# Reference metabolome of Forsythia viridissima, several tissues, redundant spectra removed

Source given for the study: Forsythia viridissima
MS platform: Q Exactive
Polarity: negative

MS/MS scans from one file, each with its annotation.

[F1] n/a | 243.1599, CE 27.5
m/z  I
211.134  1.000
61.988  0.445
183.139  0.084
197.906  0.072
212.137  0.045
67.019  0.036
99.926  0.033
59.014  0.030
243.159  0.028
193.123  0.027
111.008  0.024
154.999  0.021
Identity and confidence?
Unknown.

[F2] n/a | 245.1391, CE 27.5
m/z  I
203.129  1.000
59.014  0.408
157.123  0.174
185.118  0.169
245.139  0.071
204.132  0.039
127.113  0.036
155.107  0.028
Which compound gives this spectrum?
Ion formula C12H21O5-; adduct and structure open.
Peak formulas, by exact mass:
59.014 C2H3O2-
157.123 C9H17O2- loss of C3H4O3
185.118 C10H17O3- loss of C2H4O2
203.129 C10H19O4- loss of C2H2O
245.139 C12H21O5- precursor

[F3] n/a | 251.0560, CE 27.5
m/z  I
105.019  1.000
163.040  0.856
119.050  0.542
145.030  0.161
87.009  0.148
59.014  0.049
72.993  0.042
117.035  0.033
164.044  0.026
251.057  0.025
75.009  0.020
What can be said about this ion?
C12H11O6-; most likely C12H12O6 as [M-H]-. No structure assigned. Class: Cinnamic acids and derivatives.
Peak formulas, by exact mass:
59.014 C2H3O2-
72.993 C2HO3-
87.009 C3H3O3-
105.019 C3H5O4-
119.050 C8H7O-
145.030 C9H5O2-
163.040 C9H7O3- loss of C3H4O3
251.057 C12H11O6- precursor
Possible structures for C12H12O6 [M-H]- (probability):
28% O=C(C=Cc1ccc(O)cc1)OC(CO)C(=O)O
3% O=C(C=Cc1ccc(O)cc1)OC(=O)C(O)CO (in silico)
69% other

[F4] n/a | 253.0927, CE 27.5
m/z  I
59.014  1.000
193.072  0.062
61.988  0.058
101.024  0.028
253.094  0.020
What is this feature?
Best ion formula, uncertain: C9H17O8-.
Peak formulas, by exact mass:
59.014 C2H3O2-
193.072 C7H13O6- loss of C2H4O2
253.094 C9H17O8- precursor

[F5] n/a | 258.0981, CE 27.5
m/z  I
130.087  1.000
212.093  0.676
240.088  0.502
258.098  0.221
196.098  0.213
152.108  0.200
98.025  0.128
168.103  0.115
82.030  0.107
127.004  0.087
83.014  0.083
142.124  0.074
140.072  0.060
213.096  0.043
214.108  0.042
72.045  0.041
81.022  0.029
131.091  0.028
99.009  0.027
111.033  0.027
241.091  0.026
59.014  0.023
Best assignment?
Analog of 2-(3-carboxypropanoylamino)-3-methylpentanoic acid (CCC(C)C(N=C(O)CCC(=O)O)C(=O)O); mass difference +27.9949, +CO. Likely C11H17NO6, observed as [M-H]-. Treat the relationship as a lead only.
Peak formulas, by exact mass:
72.045 C3H6NO-
82.030 C4H4NO-
83.014 C4H3O2-
98.025 C4H4NO2-
99.009 C4H3O3-
127.004 C5H3O4-
130.087 C6H12NO2-
140.072 C7H10NO2-
142.124 C8H16NO-
168.103 C9H14NO2- loss of C2H2O4
196.098 C10H14NO3- loss of CH2O3
212.093 C10H14NO4- loss of CH2O2
240.088 C11H14NO5- loss of H2O
258.098 C11H16NO6- precursor

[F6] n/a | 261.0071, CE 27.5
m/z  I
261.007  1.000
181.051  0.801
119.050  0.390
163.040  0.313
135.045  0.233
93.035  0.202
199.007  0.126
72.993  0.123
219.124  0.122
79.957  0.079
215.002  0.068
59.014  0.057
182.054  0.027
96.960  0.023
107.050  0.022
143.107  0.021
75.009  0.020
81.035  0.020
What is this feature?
Ion formula C9H9O7S-; adduct and structure open.
Peak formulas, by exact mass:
59.014 C2H3O2-
72.993 C2HO3-
93.035 C6H5O-
119.050 C8H7O-
135.045 C8H7O2-
163.040 C9H7O3- loss of H2O4S
181.051 C9H9O4- loss of SO3
199.007 C8H7O4S- loss of CH2O3
215.002 C8H7O5S- loss of CH2O2
261.007 C9H9O7S- precursor

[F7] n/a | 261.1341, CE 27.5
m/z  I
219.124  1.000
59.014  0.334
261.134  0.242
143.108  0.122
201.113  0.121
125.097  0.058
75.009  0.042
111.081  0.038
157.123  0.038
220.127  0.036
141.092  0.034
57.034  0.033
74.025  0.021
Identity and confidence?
Ion formula C12H21O6-; adduct and structure open.
Peak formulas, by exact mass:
59.014 C2H3O2-
75.009 C2H3O3-
125.097 C8H13O-
143.108 C8H15O2-
201.113 C10H17O4- loss of C2H4O2
219.124 C10H19O5- loss of C2H2O
261.134 C12H21O6- precursor

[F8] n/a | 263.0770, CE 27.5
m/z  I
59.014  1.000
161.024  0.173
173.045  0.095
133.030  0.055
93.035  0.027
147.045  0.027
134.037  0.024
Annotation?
C10H15O8-; most likely C10H16O8 as [M-H]-. No structure assigned.
Peak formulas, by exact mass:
59.014 C2H3O2-
133.030 C8H5O2-
161.024 C9H5O3-
173.045 C7H9O5- loss of C3H6O3

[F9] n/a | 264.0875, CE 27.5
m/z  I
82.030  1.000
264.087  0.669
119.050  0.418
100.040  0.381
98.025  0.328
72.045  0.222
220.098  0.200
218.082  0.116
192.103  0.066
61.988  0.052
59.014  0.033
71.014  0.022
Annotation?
Ion formula C13H14NO5-; adduct and structure open.
Peak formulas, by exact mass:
72.045 C3H6NO-
82.030 C4H4NO-
98.025 C4H4NO2-
100.040 C4H6NO2-
119.050 C8H7O-
192.103 C11H14NO2- loss of C2O3
218.082 C12H12NO3- loss of CH2O2
220.098 C12H14NO3- loss of CO2
264.087 C13H14NO5- precursor

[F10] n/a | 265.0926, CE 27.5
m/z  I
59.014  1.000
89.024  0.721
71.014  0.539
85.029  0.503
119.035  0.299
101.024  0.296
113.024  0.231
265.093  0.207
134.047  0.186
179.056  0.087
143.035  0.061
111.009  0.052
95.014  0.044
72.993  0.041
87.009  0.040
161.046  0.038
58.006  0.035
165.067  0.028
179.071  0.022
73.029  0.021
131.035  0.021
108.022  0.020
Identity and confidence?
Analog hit: 2-methylidene-4-[(2R,3R,4S,5S,6R)-3,4,5-trihydroxy-6-(hydroxymethyl)oxan-2-yl]oxybutanoic acid | C=C(CCOC1OC(CO)C(O)C(O)C1O)C(=O)O | [M-H]- | delta -12.0000 | -C. Formula C10H18O8, [M-H]-. The scaffold is a hypothesis.
Peak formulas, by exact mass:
59.014 C2H3O2-
71.014 C3H3O2-
72.993 C2HO3-
73.029 C3H5O2-
85.029 C4H5O2-
87.009 C3H3O3-
89.024 C3H5O3-
95.014 C5H3O2-
101.024 C4H5O3-
113.024 C5H5O3-
119.035 C4H7O4-
131.035 C5H7O4-
143.035 C6H7O4-
265.093 C10H17O8- precursor

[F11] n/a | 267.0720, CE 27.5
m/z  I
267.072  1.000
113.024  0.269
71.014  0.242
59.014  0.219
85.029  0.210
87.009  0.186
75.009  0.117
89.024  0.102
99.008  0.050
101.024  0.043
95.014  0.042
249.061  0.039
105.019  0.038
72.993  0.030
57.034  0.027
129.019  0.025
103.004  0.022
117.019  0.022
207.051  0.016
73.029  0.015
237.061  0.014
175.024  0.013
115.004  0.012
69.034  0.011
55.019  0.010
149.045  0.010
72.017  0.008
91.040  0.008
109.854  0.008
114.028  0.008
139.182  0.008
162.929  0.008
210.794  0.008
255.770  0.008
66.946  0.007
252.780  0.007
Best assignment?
C9H15O9-; most likely C9H16O9 as [M-H]-. No structure assigned.
Peak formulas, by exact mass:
57.034 C3H5O-
59.014 C2H3O2-
69.034 C4H5O-
71.014 C3H3O2-
72.993 C2HO3-
73.029 C3H5O2-
75.009 C2H3O3-
85.029 C4H5O2-
87.009 C3H3O3-
89.024 C3H5O3-
95.014 C5H3O2-
99.008 C4H3O3-
101.024 C4H5O3-
103.004 C3H3O4-
105.019 C3H5O4-
113.024 C5H5O3-
115.004 C4H3O4-
117.019 C4H5O4-
129.019 C5H5O4-
175.024 C6H7O6- loss of C3H8O3
207.051 C7H11O7- loss of C2H4O2
237.061 C8H13O8- loss of CH2O
267.072 C9H15O9- precursor
Possible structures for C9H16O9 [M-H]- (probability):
6% O=C(O)C1OC(OCC(O)CO)C(O)C(O)C1O (in silico)
5% O=C(O)C1OC(C(O)C(O)CO)C(O)C(O)C1O
4% O=C(O)C1OC(OC(CO)CO)C(O)C(O)C1O (in silico)
85% other

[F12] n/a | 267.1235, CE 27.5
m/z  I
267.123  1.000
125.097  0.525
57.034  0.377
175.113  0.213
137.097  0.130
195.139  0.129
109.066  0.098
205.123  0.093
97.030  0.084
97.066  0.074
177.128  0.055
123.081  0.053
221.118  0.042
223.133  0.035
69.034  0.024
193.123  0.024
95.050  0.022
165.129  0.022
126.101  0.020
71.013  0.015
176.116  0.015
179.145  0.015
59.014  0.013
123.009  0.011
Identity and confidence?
Ion formula C14H19O5-; adduct and structure open.
Peak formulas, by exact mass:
57.034 C3H5O-
69.034 C4H5O-
95.050 C6H7O-
97.030 C5H5O2-
97.066 C6H9O-
109.066 C7H9O-
123.081 C8H11O-
125.097 C8H13O-
137.097 C9H13O-
165.129 C11H17O-
175.113 C12H15O- loss of C2H4O4
177.128 C12H17O- loss of C2H2O4
195.139 C12H19O2- loss of C2O3
205.123 C13H17O2- loss of CH2O3
221.118 C13H17O3- loss of CH2O2
267.123 C14H19O5- precursor

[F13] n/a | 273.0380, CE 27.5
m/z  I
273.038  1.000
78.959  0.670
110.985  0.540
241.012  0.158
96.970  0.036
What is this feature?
C7H14O9P-; most likely C7H15O9P as [M-H]-. No structure assigned.
Peak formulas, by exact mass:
78.959 O3P-
96.970 H2O4P-
110.985 CH4O4P-
241.012 C6H10O8P- loss of CH4O
273.038 C7H14O9P- precursor
Possible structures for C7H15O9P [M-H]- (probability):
47% COP(=O)(O)OC1C(O)C(O)C(O)C(O)C1O
13% COP(=O)(O)OC1OC(CO)C(O)C(O)C1O
4% COP(=O)(O)OCC1OC(O)C(O)C(O)C1O
36% other

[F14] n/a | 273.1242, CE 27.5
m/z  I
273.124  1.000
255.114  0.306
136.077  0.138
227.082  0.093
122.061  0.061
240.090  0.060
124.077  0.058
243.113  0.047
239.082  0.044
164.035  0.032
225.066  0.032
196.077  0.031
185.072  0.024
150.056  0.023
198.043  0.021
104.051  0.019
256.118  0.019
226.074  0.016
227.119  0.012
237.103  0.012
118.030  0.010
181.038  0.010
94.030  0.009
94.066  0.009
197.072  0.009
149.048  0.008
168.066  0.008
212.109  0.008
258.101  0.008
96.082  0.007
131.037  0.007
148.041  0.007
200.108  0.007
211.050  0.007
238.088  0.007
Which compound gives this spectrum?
C15H17N2O3-; most likely C15H18N2O3 as [M-H]-. No structure assigned.
Peak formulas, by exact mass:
104.051 C7H6N-
122.061 C7H8NO-
124.077 C7H10NO-
136.077 C8H10NO-
150.056 C8H8NO2-
164.035 C8H6NO3-
185.072 C11H9N2O- loss of C4H8O2
196.077 C13H10NO- loss of C2H7NO2
227.082 C13H11N2O2- loss of C2H6O
239.082 C14H11N2O2- loss of CH6O
240.090 C14H12N2O2-•
255.114 C15H15N2O2- loss of H2O
273.124 C15H17N2O3- precursor

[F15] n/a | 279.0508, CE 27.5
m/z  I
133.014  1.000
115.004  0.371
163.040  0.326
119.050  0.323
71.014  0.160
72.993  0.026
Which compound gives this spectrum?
Ion formula C13H11O7-; adduct and structure open. Class: Cinnamic acids and derivatives.
Peak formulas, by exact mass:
71.014 C3H3O2-
115.004 C4H3O4-
119.050 C8H7O-
133.014 C4H5O5-
163.040 C9H7O3-

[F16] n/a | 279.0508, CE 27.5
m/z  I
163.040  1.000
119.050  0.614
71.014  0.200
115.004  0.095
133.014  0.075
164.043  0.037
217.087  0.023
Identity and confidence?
C13H11O7-; most likely C13H12O7 as [M-H]-. No structure assigned. Class: Cinnamic acids and derivatives.
Peak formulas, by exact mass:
71.014 C3H3O2-
115.004 C4H3O4-
119.050 C8H7O-
133.014 C4H5O5-
163.040 C9H7O3-
Possible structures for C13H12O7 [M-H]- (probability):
45% 2-(p-coumaroyl)malic acid, O=C(O)CC(OC(=O)C=Cc1ccc(O)cc1)C(=O)O
55% other

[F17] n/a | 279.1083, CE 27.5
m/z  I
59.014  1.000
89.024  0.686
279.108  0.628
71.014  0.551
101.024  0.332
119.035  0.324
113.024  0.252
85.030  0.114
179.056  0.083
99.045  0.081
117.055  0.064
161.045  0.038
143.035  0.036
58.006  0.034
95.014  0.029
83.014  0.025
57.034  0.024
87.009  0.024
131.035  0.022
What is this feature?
C11H19O8-; most likely C11H20O8 as [M-H]-. No structure assigned.
Peak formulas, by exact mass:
59.014 C2H3O2-
71.014 C3H3O2-
85.030 C4H5O2-
89.024 C3H5O3-
99.045 C5H7O2-
101.024 C4H5O3-
113.024 C5H5O3-
117.055 C5H9O3-
119.035 C4H7O4-
179.056 C6H11O6-
279.108 C11H19O8- precursor

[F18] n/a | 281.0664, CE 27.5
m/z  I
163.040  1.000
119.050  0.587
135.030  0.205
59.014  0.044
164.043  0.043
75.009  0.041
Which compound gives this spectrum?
C13H13O7-; most likely C13H14O7 as [M-H]-. No structure assigned. Class: Cinnamic acids and derivatives.
Peak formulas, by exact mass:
59.014 C2H3O2-
75.009 C2H3O3-
119.050 C8H7O-
135.030 C4H7O5-
163.040 C9H7O3-
Possible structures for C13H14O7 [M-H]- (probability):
6% O=C(C=Cc1ccc(O)cc1)OC(C(=O)O)C(O)CO (in silico)
5% O=C(C=Cc1ccc(O)cc1)OC(CO)C(O)C(=O)O (in silico)
4% O=C(C=Cc1ccc(O)cc1)OCC(O)C(O)C(=O)O (in silico)
85% other
